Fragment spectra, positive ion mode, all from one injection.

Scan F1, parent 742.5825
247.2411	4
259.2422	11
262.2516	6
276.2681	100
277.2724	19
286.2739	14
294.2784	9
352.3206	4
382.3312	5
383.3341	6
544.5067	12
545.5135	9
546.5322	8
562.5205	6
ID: Lipid HexCer 36:2;O3 (C42H79NO9, [M+H]+); chains and positions are not fixed. RT = 543 s.
Peaks:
  562.5205 C36H68NO3+ loss of C6H12O6
  545.5135 C33H69O5+ loss of C9H11NO4
  544.5067 C36H66NO2+ loss of C6H14O7
  382.3312 C23H44NO3+
  294.2784 C19H36NO+
  286.2739 C17H36NO2+
  276.2681 C19H34N+
  262.2516 C18H32N+
  259.2422 C19H31+
  247.2411 C18H31+

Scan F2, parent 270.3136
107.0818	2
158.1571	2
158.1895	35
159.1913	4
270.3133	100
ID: Ion formula C18H40N+; adduct and structure open. RT = 346 s.
Peaks:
  270.3133 C18H40N+ (precursor)
  158.1895 C10H24N+ loss of C8H16

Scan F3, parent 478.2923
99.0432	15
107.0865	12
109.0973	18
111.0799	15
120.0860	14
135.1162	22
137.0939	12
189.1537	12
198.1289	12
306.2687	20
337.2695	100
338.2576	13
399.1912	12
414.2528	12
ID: lysophosphatidylethanolamine; LPE 18:2; C23H44NO7P; [M+H]+. RT = 343 s.
Peaks:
  198.1289 C14H16N+
  135.1162 C10H15+
  111.0799 C7H11O+
  107.0865 C8H11+
  99.0432 C5H7O2+

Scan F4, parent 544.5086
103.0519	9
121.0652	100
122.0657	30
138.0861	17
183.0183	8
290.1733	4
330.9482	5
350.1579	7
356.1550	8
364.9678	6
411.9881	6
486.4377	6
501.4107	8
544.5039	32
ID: Ion formula C36H66NO2+; adduct and structure open. Likely class: Phenols. RT = 634 s.
Peaks:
  544.5039 C36H66NO2+ (precursor)
  121.0652 C8H9O+

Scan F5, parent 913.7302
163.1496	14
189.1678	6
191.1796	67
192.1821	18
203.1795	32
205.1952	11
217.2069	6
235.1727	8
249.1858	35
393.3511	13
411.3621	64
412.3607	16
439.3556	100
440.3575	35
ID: Ion formula C60H97O6+; adduct and structure open. RT = 435 s.
Peaks:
  439.3556 C30H47O2+
  411.3621 C29H47O+
  393.3511 C29H45+
  249.1858 C16H25O2+
  205.1952 C15H25+
  203.1795 C15H23+
  191.1796 C14H23+

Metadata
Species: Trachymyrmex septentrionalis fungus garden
Acquired on: maXis
Latitude and longitude as deposited: 30.44 N, 84.50 W
Method: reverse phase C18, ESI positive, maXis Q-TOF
Material: fungus garden
Extract: dichloromethane-methanol 2:1
Dataset: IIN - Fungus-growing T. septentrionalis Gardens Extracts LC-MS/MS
